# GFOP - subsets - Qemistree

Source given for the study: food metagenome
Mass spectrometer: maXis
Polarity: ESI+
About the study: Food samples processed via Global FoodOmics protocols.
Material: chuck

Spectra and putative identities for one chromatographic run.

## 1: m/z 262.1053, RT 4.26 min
strong (>30%): 216.0997 [C13H14NO2+ loss of CH2O2] 91.0537 [C7H7+]
medium (5-30%): 173.0825 172.0739 [C11H10NO+ loss of C3H6O3] 156.0789 [C11H10N+] 174.0891 198.0873 138.0546 [C7H8NO2+] 129.0674 170.0940 117.0715 217.1009 143.0824 103.0535 [C8H7+] 144.0807 [C10H10N+] 131.0008
weak (<5%): 128.0640 155.0700 [C8H11O3+] 110.0587 [C6H8NO+] 157.0863 [C8H13O3+]
Which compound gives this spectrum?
Likely formula C14H15NO4 ([M+H]+, ion C14H16NO4+). (p = 0.90)

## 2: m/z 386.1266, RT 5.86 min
strong (>30%): 229.1075 [C12H13N4O+] 386.1266 [C18H20N5O3S+ precursor] 230.1138 231.1210 [C15H19S+]
medium (5-30%): 125.0545 215.0897 [C14H15S+] 320.1391 293.0659 [C15H9N4O3+ loss of C3H11NS] 106.0653 [C7H8N+] 214.0850 [C13H12NO2+] 232.1223 156.0116 [C6H6NO2S+]
Identity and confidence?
Likely formula C18H19N5O3S ([M+H]+, ion C18H20N5O3S+). Likely class: Benzene and substituted derivatives. (p = 0.98).
Structure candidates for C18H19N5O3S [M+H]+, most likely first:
Nc1ccc(S(=O)(=O)Nc2nc3ccccc3nc2N2CCOCC2)cc1 (0.11)
none of these (0.89)

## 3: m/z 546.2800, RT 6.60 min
strong (>30%): 361.2713 [C23H37O3+]
medium (5-30%): 362.2766 133.1006 [C10H13+] 129.0542 [C6H9O3+] 119.0856 [C9H11+] 203.1772 [C15H23+] 173.0209 [C3H10O6P+] 269.2268 [C20H29+] 93.0697 [C7H9+] 374.2641 147.1167 [C11H15+] 105.0688 [C8H9+] 121.1004 [C9H13+] 91.0552 [C7H7+] 145.1001 [C11H13+] 81.0696 [C6H9+] 171.1151 [C13H15+] 95.0853 [C7H11+]
weak (<5%): 135.1164 [C10H15+] 131.0837 [C10H11+] 98.9827 [H4O4P+]
What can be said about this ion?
The ion is C26H45NO9P+. Likely class: Glycerophospholipids. (p = 0.99)

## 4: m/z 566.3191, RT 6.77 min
strong (>30%): 184.0719 146.9804 [C2H5NaO4P+] 507.2465 [C25H41NaO7P+ loss of C3H9N] 361.2734
medium (5-30%): 566.3171 [C28H50NNaO7P+ precursor] 383.2505 473.1968 104.1070 [C5H14NO+] 133.0967 362.2717 508.2479 185.0790
weak (<5%): 203.1808
Annotation?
The ion is C28H50NNaO7P+. Likely class: Glycerophospholipids. (p = 0.94)

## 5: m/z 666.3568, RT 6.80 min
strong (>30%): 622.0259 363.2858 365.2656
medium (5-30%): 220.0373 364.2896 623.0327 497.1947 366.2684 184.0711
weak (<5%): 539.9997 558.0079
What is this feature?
No annotation.

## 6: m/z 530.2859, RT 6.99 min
strong (>30%): 389.2671 [C24H37O4+] 157.0486 [C7H9O4+] 103.0384 [C4H7O3+]
medium (5-30%): 390.2693 387.2878 [C25H39O3+] 203.1777 [C15H23+] 330.2767 [C22H36NO+] 133.0990 119.0839 [C9H11+] 184.0719 131.0839 [C10H11+] 91.0548 [C7H7+] 269.2252 [C20H29+] 121.0998 [C9H13+] 147.1169 [C11H15+] 365.2694 [C22H37O4+] 225.1120 [C12H17O4+] 105.0680 95.0852 [C7H11+] 79.0544 [C6H7+] 145.0999 [C11H13+] 117.0690 [C9H9+] 120.9650 171.1166 [C13H15+] 135.1157 [C10H15+] 157.1011 [C12H13+] 244.0565 [C6H15NO7P+] 185.1314 [C14H17+]
Annotation?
The ion is C26H45NO8P+. Likely class: Glycerophospholipids. (p = 0.98)

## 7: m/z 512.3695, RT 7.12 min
strong (>30%): 258.1080 [C8H21NO6P+] 480.3451 [C24H51NO6P+ loss of CH4O] 104.1070 [C5H14NO+] 184.0730
medium (5-30%): 481.3452 124.9986 [C2H6O4P+] 259.1140 240.0970 [C8H19NO5P+] 181.0250 [C5H10O5P+] 105.1085
weak (<5%): 86.0957 [C5H12N+]
Identity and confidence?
Likely formula C25H54NO7P ([M+H]+, ion C25H55NO7P+). Likely class: Glycerophospholipids. (p = 0.99).
Structure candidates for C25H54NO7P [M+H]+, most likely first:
1-O-(2-methoxyhexadecyl)-glycerol-3-phosphocholine, CCCCCCCCCCCCCCC(COCC(O)COP(=O)([O-])OCC[N+](C)(C)C)OC (0.23)
CCCCCCCCCCCCCCCC(OC)OCC(O)COP(=O)([O-])OCC[N+](C)(C)C (in silico) (0.13)
none of these (0.64)

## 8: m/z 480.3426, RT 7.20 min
strong (>30%): 184.0721 480.3427 [C24H51NO6P+ precursor] 104.1064 [C5H14NO+] 124.9993 [C2H6O4P+]
medium (5-30%): 240.0979 [C8H19NO5P+] 181.0252 [C5H10O5P+] 86.0966 [C5H12N+] 185.0753
weak (<5%): 166.0618 [C5H13NO3P+]
Annotation?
The ion is C24H51NO6P+. Likely class: Glycerophospholipids. (p = 1.00)

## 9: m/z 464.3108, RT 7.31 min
strong (>30%): 292.2981 [C20H38N+]
medium (5-30%): 293.3016 310.3096 [C20H40NO+] 464.3122 [C23H47NO6P+ precursor] 446.2995 [C23H45NO5P+ loss of H2O] 155.0100 [C3H8O5P+] 390.2761 [C20H41NO4P+ loss of C3H6O2]
weak (<5%): 184.0738 109.1000 98.9836
What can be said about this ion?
C23H46NO6P, seen as [M+H]+: LPE O-18:2. The chain is known only by its carbons and double bonds. Class: ether lysophosphatidylethanolamine.

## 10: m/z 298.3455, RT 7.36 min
strong (>30%): 298.3448 [C20H44N+ precursor]
medium (5-30%): 186.2216 [C12H28N+] 158.1901 [C10H24N+]
weak (<5%): 156.1779 187.2207 184.2076 212.2358 [C14H30N+ loss of C6H14]
What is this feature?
The ion is C20H44N+. Likely class: Organonitrogen compounds. (p = 1.00)

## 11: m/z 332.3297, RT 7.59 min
strong (>30%): 240.2673 [C16H34N+ loss of C7H8] 332.3287 [C23H42N+ precursor] 91.0546 [C7H7+]
medium (5-30%): 149.0579 241.2710 150.0625
weak (<5%): 105.0330
Annotation?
The ion is C23H42N+. Likely class: Benzene and substituted derivatives. (p = 1.00)

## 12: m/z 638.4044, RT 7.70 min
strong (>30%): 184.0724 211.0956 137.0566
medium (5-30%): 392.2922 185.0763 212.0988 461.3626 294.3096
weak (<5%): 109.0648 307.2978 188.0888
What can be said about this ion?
Unassigned.

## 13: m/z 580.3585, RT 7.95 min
strong (>30%): 439.3395 [C26H47O5+]
medium (5-30%): 440.3454 188.0921 [C8H14NO4+] 184.0714 173.0810 [C8H13O4+] 392.2881 [C20H43NO4P+] 441.3488
weak (<5%): 341.3105 99.0436 [C5H7O2+]
Annotation?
The ion is C28H55NO9P+. Likely class: Glycerophospholipids. (p = 0.98)

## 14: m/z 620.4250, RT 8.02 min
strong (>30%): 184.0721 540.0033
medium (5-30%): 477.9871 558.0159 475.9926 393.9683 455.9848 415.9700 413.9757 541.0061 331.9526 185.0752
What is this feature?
phosphatidylcholine; PC 24:1; C32H62NO8P; [M+H]+.

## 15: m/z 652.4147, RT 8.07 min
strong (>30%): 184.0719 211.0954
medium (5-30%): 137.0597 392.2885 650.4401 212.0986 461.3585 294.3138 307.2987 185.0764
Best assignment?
Not annotated.

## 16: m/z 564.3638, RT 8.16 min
strong (>30%): 173.0793 [C8H13O4+]
medium (5-30%): 392.2917 [C20H43NO4P+] 294.3138 [C20H40N+] 155.0096 [C3H8O5P+] 99.0437 [C5H7O2+] 307.2984 [C21H39O+] 129.0542 [C6H9O3+] 174.0830 393.2972 295.3167 423.3448 [C26H47O4+]
What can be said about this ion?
Likely formula C28H54NO8P ([M+H]+, ion C28H55NO8P+). Likely class: Glycerophospholipids. (p = 0.93)

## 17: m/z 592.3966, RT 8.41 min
strong (>30%): 201.1112 [C10H17O4+]
medium (5-30%): 392.2913 [C20H43NO4P+] 127.0746 [C7H11O2+] 81.0712 184.0721 294.3133 [C20H40N+] 155.0090 [C3H8O5P+] 307.2985 [C21H39O+] 199.0967 [C10H15O4+] 202.1128 451.3712 129.0542 [C6H9O3+] 170.1156 [C9H16NO2+] 97.0634 [C6H9O+] 125.0609 145.0827 295.3197 289.2880 [C21H37+] 393.2899 121.0987 306.1031 185.0788 [C9H13O4+]
weak (<5%): 466.3252 [C23H49NO6P+] 109.0650 [C7H9O+]
Annotation?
The ion is C30H59NO8P+. Likely class: Glycerophospholipids. (p = 0.93)

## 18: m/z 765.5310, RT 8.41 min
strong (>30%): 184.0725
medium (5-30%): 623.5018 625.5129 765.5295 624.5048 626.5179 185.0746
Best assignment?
Not annotated.

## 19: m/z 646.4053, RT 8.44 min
strong (>30%): 505.3854 [C31H53O5+] 184.0730 506.3899 341.3060 [C21H41O3+]
medium (5-30%): 395.3163 [C24H43O4+] 239.1273 [C13H19O4+] 165.0899 [C10H13O2+] 342.3055 85.0286 [C4H5O2+] 507.4007 [C31H55O5+] 183.1000 [C10H15O3+] 396.3167 646.4104 [C33H61NO9P+ precursor] 123.0797 [C8H11O+]
weak (<5%): 185.0752 97.1017 [C7H13+] 109.1001 [C8H13+] 137.0956 [C9H13O+] 166.0952 310.3048 240.1320
Best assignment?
The ion is C33H61NO9P+. Likely class: Glycerophospholipids. (p = 0.93)

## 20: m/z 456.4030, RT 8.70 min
strong (>30%): 456.4033 [C27H54NO4+ precursor] 85.0286 [C4H5O2+]
medium (5-30%): 397.3306 [C24H45O4+ loss of C3H9N] 144.1001 [C7H14NO2+]
weak (<5%): 398.3341 295.3003 [C20H39O+]
What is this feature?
CAR 20:0, C27H53NO4, [M+H]+; acylcarnitine by its class-specific fragments.

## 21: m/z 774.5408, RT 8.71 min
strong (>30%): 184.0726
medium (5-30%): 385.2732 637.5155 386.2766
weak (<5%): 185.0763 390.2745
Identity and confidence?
The ion is C45H77NO7P+. Likely class: Glycerophospholipids. (p = 0.99)

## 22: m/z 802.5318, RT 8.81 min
strong (>30%): 184.0725 802.5332 619.4669
medium (5-30%): 743.4601 [C41H69NaO8P+ loss of C3H9N] 146.9811 [C2H5NaO4P+] 744.4617 [C40H68NNaO8P+ loss of C4H10] 620.4707 185.0752 597.4890
weak (<5%): 621.4744
Identity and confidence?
The ion is C44H78NNaO8P+. Likely class: Glycerophospholipids. (p = 0.94)
